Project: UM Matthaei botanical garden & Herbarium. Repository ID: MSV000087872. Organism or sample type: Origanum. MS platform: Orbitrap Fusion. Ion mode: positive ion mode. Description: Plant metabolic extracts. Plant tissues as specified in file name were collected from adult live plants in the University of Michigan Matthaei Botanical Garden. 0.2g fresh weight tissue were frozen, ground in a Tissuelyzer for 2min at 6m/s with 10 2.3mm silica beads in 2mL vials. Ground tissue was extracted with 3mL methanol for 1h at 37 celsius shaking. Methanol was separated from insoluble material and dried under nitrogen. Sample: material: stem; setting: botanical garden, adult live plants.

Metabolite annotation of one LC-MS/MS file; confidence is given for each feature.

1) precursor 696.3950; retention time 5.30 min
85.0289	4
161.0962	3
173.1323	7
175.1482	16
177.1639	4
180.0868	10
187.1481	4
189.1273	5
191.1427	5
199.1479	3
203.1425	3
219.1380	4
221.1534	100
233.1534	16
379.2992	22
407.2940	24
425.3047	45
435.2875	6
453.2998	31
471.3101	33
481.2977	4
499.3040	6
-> C36H58NO12+; most likely C36H54O12 as [M+NH4]+. No structure assigned. Estimated probability 1.00.
Peak formulas, by exact mass: 173.1323 C13H17+; 175.1482 C13H19+; 177.1639 C13H21+; 180.0868 C6H14NO5+; 187.1481 C14H19+; 189.1273 C13H17O+; 191.1427 C13H19O+; 219.1380 C14H19O2+; 221.1534 C14H21O2+; 233.1534 C15H21O2+; 379.2992 C27H39O+; 407.2940 C28H39O2+; 425.3047 C28H41O3+; 453.2998 C29H41O4+; 471.3101 C29H43O5+

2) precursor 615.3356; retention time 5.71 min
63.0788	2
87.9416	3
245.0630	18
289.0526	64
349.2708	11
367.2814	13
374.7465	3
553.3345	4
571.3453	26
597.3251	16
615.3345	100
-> C29H52NaO12+; most likely C29H52O12 as [M+Na]+. No structure assigned. Estimated probability 0.91.
Peak formulas, by exact mass: 245.0630 C8H14NaO7+; 289.0526 C9H14NaO9+; 349.2708 C20H38NaO3+; 367.2814 C20H40NaO4+; 553.3345 C28H50NaO9+ loss of CH2O3; 571.3453 C28H52NaO10+ loss of CO2; 597.3251 C29H50NaO11+ loss of H2O; 615.3345 precursor

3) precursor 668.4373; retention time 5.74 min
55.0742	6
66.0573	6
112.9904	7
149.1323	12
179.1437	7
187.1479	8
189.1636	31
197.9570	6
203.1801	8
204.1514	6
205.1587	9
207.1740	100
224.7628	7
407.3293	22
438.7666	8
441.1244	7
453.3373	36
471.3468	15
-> C36H62NO10+; most likely C36H58O10 as [M+NH4]+. No structure assigned. Likely class: Prenol lipids. Estimated probability 0.98.
Structure candidates for C36H58O10 [M+NH4]+, most likely first: Pedunculoside, CC1CCC2(C(=O)OC3OC(CO)C(O)C(O)C3O)CCC3(C)C(=CCC4C5(C)CCC(O)C(C)(CO)C5CCC43C)C2C1(C)O (13%); CC1(C)CCC2(C(=O)OC3OC(CO)C(O)C(O)C3O)CCC3(C)C(=CCC4C5(C)CC(O)C(O)C(C)(C)C5CCC43C)C2C1O (5%); CC1(C)CCC2(C(=O)OC3OC(CO)C(O)C(O)C3O)CCC3(C)C(=CCC4C5(C)CCC(O)C(C)(CO)C5CCC43C)C2C1O (5%); Rosamultin, CC1CCC2(C(=O)OC3OC(CO)C(O)C(O)C3O)CCC3(C)C(=CCC4C5(C)CC(O)C(O)C(C)(C)C5CCC43C)C2C1(C)O (4%); something else (73%)
Peak formulas, by exact mass: 149.1323 C11H17+; 179.1437 C12H19O+; 187.1479 C14H19+; 189.1636 C14H21+; 203.1801 C15H23+; 205.1587 C14H21O+; 207.1740 C14H23O+; 471.3468 C30H47O4+

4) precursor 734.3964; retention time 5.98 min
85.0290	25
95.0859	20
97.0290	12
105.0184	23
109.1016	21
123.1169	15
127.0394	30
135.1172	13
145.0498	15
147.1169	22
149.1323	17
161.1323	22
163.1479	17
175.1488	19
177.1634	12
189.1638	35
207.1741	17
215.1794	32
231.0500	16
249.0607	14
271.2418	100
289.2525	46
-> C35H60NO15+; most likely C35H56O15 as [M+NH4]+. No structure assigned. Likely class: Prenol lipids. Estimated probability 0.99.
Peak formulas, by exact mass: 85.0290 C4H5O2+; 95.0859 C7H11+; 97.0290 C5H5O2+; 105.0184 C3H5O4+; 109.1016 C8H13+; 123.1169 C9H15+; 127.0394 C6H7O3+; 135.1172 C10H15+; 145.0498 C6H9O4+; 147.1169 C11H15+; 149.1323 C11H17+; 161.1323 C12H17+; 163.1479 C12H19+; 175.1488 C13H19+; 177.1634 C13H21+; 189.1638 C14H21+; 207.1741 C14H23O+; 215.1794 C16H23+; 231.0500 C9H11O7+; 249.0607 C9H13O8+; 271.2418 C20H31+; 289.2525 C20H33O+

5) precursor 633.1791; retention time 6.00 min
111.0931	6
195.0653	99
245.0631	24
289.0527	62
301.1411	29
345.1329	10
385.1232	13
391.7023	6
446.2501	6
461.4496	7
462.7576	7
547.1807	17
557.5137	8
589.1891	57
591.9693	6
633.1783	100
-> C28H34NaO15+; most likely C28H34O15 as [M+Na]+. No structure assigned. Estimated probability 0.98.
Peak formulas, by exact mass: 195.0653 C10H11O4+; 245.0631 C8H14NaO7+; 289.0527 C9H14NaO9+; 301.1411 C16H22NaO4+; 547.1807 C25H32NaO12+ loss of C3H2O3; 589.1891 C27H34NaO13+ loss of CO2; 633.1783 precursor
